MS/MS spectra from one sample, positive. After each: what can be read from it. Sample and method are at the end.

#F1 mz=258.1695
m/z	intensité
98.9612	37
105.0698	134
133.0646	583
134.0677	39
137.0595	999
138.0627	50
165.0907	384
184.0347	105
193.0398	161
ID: Ion formula C13H24NO4+; adduct and structure open. (p = 0.91). Retention 8.8 min.
Peak formulas, by exact mass: 105.0698: C8H9+ loss of C5H15NO4; 133.0646: C9H9O+ loss of C4H15NO3; 137.0595: C8H9O2+ loss of C5H15NO2; 165.0907: C10H13O2+ loss of C3H11NO2

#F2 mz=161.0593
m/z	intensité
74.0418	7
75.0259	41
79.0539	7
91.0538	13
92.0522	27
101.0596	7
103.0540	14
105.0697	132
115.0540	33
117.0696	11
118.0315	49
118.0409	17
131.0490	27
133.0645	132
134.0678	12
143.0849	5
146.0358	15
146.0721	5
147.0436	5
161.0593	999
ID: Ion formula C10H9O2+; adduct and structure open. Possibly formed in the source. (p = 1.00). Retention 8.8 min.
Peak formulas, by exact mass: 79.0539: C6H7+ loss of C4H2O2; 91.0538: C7H7+ loss of C3H2O2; 103.0540: C8H7+ loss of C2H2O2; 105.0697: C8H9+ loss of C2O2; 115.0540: C9H7+ loss of CH2O2; 117.0696: C9H9+ loss of CO2; 118.0409: C8H6O+•; 131.0490: C9H7O+ loss of CH2O; 133.0645: C9H9O+ loss of CO; 146.0358: C9H6O2+•; 147.0436: C9H7O2+ loss of CH2; 161.0593: precursor

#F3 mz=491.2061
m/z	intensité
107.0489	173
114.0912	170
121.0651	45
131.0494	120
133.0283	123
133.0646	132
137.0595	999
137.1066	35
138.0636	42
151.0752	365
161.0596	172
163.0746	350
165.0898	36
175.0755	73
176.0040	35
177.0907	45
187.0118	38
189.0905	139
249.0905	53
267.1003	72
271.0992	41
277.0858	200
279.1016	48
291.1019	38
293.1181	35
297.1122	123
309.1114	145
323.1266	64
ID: Ion formula C29H31O7+; adduct and structure open. (p = 0.94). Retention 8.9 min.
Peak formulas, by exact mass: 107.0489: C7H7O+; 121.0651: C8H9O+; 131.0494: C9H7O+; 133.0283: C8H5O2+; 133.0646: C9H9O+; 137.0595: C8H9O2+; 151.0752: C9H11O2+; 161.0596: C10H9O2+; 163.0746: C10H11O2+; 175.0755: C11H11O2+; 177.0907: C11H13O2+; 189.0905: C12H13O2+; 249.0905: C17H13O2+; 267.1003: C17H15O3+; 277.0858: C18H13O3+; 279.1016: C18H15O3+; 297.1122: C18H17O4+ loss of C11H14O3; 309.1114: C19H17O4+ loss of C10H14O3; 323.1266: C20H19O4+ loss of C9H12O3

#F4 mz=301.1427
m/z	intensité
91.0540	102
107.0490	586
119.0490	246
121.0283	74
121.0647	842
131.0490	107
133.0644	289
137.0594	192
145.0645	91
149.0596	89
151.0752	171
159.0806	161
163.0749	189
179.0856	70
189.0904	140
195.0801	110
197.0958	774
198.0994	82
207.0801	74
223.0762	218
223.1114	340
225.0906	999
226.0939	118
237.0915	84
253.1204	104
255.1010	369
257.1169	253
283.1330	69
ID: Ion formula C18H21O4+; adduct and structure open. (p = 1.00). Retention 8.9 min.
Peak formulas, by exact mass: 91.0540: C7H7+; 107.0490: C7H7O+ loss of C11H14O3; 119.0490: C8H7O+ loss of C10H14O3; 121.0283: C7H5O2+ loss of C11H16O2; 121.0647: C8H9O+ loss of C10H12O3; 131.0490: C9H7O+ loss of C9H14O3; 133.0644: C9H9O+ loss of C9H12O3; 137.0594: C8H9O2+ loss of C10H12O2; 145.0645: C10H9O+ loss of C8H12O3; 149.0596: C9H9O2+ loss of C9H12O2; 151.0752: C9H11O2+ loss of C9H10O2; 159.0806: C11H11O+ loss of C7H10O3; 163.0749: C10H11O2+ loss of C8H10O2; 179.0856: C14H11+ loss of C4H10O4; 189.0904: C12H13O2+ loss of C6H8O2; 195.0801: C14H11O+ loss of C4H10O3; 197.0958: C14H13O+ loss of C4H8O3; 207.0801: C15H11O+ loss of C3H10O3; 223.1114: C16H15O+ loss of C2H6O3; 225.0906: C15H13O2+ loss of C3H8O2; 237.0915: C16H13O2+ loss of C2H8O2; 255.1010: C16H15O3+ loss of C2H6O; 257.1169: C16H17O3+ loss of C2H4O; 283.1330: C18H19O3+ loss of H2O

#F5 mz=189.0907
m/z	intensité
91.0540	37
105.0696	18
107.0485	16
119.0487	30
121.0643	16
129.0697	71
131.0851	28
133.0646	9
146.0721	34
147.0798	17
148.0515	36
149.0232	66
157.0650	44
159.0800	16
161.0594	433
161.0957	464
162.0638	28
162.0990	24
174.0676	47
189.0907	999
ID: Ion formula C12H13O2+; adduct and structure open. (p = 1.00). Retention 8.8 min.
Peak formulas, by exact mass: 91.0540: C7H7+ loss of C5H6O2; 119.0487: C8H7O+ loss of C4H6O; 129.0697: C10H9+ loss of C2H4O2; 131.0851: C10H11+ loss of C2H2O2; 157.0650: C11H9O+ loss of CH4O; 161.0594: C10H9O2+ loss of C2H4; 161.0957: C11H13O+ loss of CO; 174.0676: C11H10O2+•; 189.0907: precursor

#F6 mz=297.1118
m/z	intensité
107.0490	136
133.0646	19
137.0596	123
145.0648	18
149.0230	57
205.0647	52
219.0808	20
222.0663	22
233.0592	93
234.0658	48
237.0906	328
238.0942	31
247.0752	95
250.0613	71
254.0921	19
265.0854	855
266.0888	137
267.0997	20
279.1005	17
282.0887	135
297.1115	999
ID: Ion formula C18H17O4+; adduct and structure open. (p = 1.00). Retention 8.8 min.
Peak formulas, by exact mass: 107.0490: C7H7O+ loss of C11H10O3; 137.0596: C8H9O2+ loss of C10H8O2; 149.0230: C8H5O3+ loss of C10H12O; 205.0647: C15H9O+ loss of C3H8O3; 233.0592: C16H9O2+ loss of C2H8O2; 237.0906: C16H13O2+ loss of C2H4O2; 247.0752: C17H11O2+ loss of CH6O2; 265.0854: C17H13O3+ loss of CH4O; 282.0887: C17H14O4+•; 297.1115: precursor

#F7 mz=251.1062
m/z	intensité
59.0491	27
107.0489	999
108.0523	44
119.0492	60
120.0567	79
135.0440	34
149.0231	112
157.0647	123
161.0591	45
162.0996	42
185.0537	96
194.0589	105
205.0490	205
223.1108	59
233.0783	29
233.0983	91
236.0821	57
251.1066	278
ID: Ion formula C17H15O2+; adduct and structure open. (p = 0.99). Retention 8.9 min.
Peak formulas, by exact mass: 107.0489: C7H7O+ loss of C10H8O; 119.0492: C8H7O+ loss of C9H8O; 157.0647: C11H9O+ loss of C6H6O; 161.0591: C10H9O2+ loss of C7H6; 223.1108: C16H15O+ loss of CO; 251.1066: precursor

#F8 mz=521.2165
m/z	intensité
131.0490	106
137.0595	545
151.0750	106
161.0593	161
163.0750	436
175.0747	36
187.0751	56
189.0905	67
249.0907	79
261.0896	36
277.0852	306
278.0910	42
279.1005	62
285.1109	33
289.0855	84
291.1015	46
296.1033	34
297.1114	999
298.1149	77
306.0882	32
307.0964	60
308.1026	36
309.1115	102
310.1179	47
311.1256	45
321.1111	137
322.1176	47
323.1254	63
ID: Ion formula C30H33O8+; adduct and structure open. (p = 0.99). Retention 8.9 min.
Peak formulas, by exact mass: 131.0490: C9H7O+; 137.0595: C8H9O2+; 151.0750: C9H11O2+; 161.0593: C10H9O2+; 163.0750: C10H11O2+; 187.0751: C12H11O2+; 189.0905: C12H13O2+; 249.0907: C17H13O2+; 277.0852: C18H13O3+; 279.1005: C18H15O3+; 289.0855: C19H13O3+; 291.1015: C19H15O3+; 297.1114: C18H17O4+; 307.0964: C19H15O4+; 309.1115: C19H17O4+; 321.1111: C20H17O4+

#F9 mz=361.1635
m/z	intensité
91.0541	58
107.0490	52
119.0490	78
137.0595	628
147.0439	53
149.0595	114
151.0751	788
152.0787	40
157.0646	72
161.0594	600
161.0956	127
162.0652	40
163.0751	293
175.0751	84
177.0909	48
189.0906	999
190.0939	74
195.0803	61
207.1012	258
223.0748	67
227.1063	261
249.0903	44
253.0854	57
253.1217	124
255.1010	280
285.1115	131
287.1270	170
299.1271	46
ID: Ion C20H25O6+, likely [M+H]+ of C20H24O6; structure open. (p = 0.91). Retention 8.8 min.
Ranked candidates: Dihydrodehydrodiconiferyl alcohol, COc1cc(C2Oc3c(OC)cc(CCCO)cc3C2CO)ccc1O as [M+H]+: 0.17; COc1cc(C2Oc3c(OC)cc(C(O)C(C)O)cc3C2C)ccc1O as [M+H]+: 0.05; 4,7,9,9'-Tetrahydroxy-3,3'-dimethoxy-8-O-4'-neolignan, COc1cc(C(O)C(CO)Oc2ccc(CCCO)cc2OC)ccc1O as [M+H-H2O]+: 0.03; not listed: 0.75
Peak formulas, by exact mass: 91.0541: C7H7+; 107.0490: C7H7O+; 119.0490: C8H7O+; 137.0595: C8H9O2+; 147.0439: C9H7O2+; 149.0595: C9H9O2+; 151.0751: C9H11O2+; 157.0646: C11H9O+; 161.0594: C10H9O2+; 161.0956: C11H13O+; 163.0751: C10H11O2+ loss of C10H14O4; 175.0751: C11H11O2+ loss of C9H14O4; 177.0909: C11H13O2+ loss of C9H12O4; 189.0906: C12H13O2+ loss of C8H12O4; 195.0803: C14H11O+ loss of C6H14O5; 207.1012: C12H15O3+ loss of C8H10O3; 227.1063: C15H15O2+ loss of C5H10O4; 249.0903: C17H13O2+ loss of C3H12O4; 253.1217: C17H17O2+ loss of C3H8O4; 255.1010: C16H15O3+ loss of C4H10O3; 285.1115: C17H17O4+ loss of C3H8O2; 287.1270: C17H19O4+ loss of C3H6O2; 299.1271: C18H19O4+ loss of C2H6O2

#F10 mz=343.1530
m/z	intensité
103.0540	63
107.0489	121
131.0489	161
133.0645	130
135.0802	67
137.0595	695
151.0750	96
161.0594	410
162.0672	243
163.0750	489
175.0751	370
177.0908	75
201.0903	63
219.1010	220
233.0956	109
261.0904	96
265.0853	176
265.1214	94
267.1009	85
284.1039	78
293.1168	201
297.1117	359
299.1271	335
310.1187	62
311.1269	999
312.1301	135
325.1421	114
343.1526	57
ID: Ion formula C20H23O5+; adduct and structure open. (p = 1.00). Retention 8.9 min.
Peak formulas, by exact mass: 103.0540: C8H7+; 107.0489: C7H7O+; 131.0489: C9H7O+; 133.0645: C9H9O+; 135.0802: C9H11O+; 137.0595: C8H9O2+; 151.0750: C9H11O2+ loss of C11H12O3; 161.0594: C10H9O2+ loss of C10H14O3; 162.0672: C10H10O2+•; 163.0750: C10H11O2+ loss of C10H12O3; 175.0751: C11H11O2+ loss of C9H12O3; 177.0908: C11H13O2+ loss of C9H10O3; 201.0903: C13H13O2+ loss of C7H10O3; 219.1010: C13H15O3+ loss of C7H8O2; 233.0956: C17H13O+ loss of C3H10O4; 261.0904: C18H13O2+ loss of C2H10O3; 265.0853: C17H13O3+ loss of C3H10O2; 265.1214: C18H17O2+ loss of C2H6O3; 267.1009: C17H15O3+ loss of C3H8O2; 293.1168: C19H17O3+ loss of CH6O2; 297.1117: C18H17O4+ loss of C2H6O; 299.1271: C18H19O4+ loss of C2H4O; 311.1269: C19H19O4+ loss of CH4O; 325.1421: C20H21O4+ loss of H2O; 343.1526: precursor

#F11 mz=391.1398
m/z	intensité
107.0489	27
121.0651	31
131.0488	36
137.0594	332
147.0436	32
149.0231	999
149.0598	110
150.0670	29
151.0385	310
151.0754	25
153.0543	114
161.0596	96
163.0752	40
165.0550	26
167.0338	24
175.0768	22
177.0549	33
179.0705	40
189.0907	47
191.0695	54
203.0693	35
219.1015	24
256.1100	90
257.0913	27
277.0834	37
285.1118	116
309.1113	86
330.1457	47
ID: Ion C20H23O8+, likely [M+H]+ of C20H22O8; structure open. (p = 0.97). Retention 8.8 min.
Peak formulas, by exact mass: 137.0594: C8H9O2+; 149.0231: C8H5O3+; 149.0598: C9H9O2+; 151.0385: C8H7O3+; 153.0543: C8H9O3+; 161.0596: C10H9O2+; 163.0752: C10H11O2+; 189.0907: C12H13O2+; 191.0695: C11H11O3+; 285.1118: C17H17O4+ loss of C3H6O4; 309.1113: C19H17O4+ loss of CH6O4

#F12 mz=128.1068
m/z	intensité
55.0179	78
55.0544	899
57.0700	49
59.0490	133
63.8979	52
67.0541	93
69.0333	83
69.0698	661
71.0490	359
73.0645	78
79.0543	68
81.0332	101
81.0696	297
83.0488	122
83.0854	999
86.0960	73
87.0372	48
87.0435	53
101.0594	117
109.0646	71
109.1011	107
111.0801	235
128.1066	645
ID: Ion formula C7H14NO+; adduct and structure open. (p = 0.99). Retention 8.8 min.
Peak formulas, by exact mass: 55.0179: C3H3O+ loss of C4H11N; 55.0544: C4H7+ loss of C3H7NO; 57.0700: C4H9+ loss of C3H5NO; 59.0490: C3H7O+ loss of C4H7N; 67.0541: C5H7+ loss of C2H7NO; 69.0333: C4H5O+ loss of C3H9N; 69.0698: C5H9+ loss of C2H5NO; 71.0490: C4H7O+ loss of C3H7N; 73.0645: C4H9O+ loss of C3H5N; 79.0543: C6H7+ loss of CH7NO; 81.0696: C6H9+ loss of CH5NO; 83.0488: C5H7O+ loss of C2H7N; 83.0854: C6H11+ loss of CH3NO; 86.0960: C5H12N+ loss of C2H2O; 111.0801: C7H11O+ loss of NH3; 128.1066: precursor

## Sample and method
Organisms in the study include: Aspergillaceae sp., Meruliaceae sp.
Mass spectrometer: Q Exactive Plus
Study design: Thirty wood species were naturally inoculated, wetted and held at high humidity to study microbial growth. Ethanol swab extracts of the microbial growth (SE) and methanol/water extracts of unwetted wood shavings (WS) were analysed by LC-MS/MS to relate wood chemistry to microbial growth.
Material: unwetted wood shavings
Extract: 50/50 methanol/water
Project: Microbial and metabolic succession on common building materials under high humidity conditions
Tags: metabolomics, built environment, wood
MassIVE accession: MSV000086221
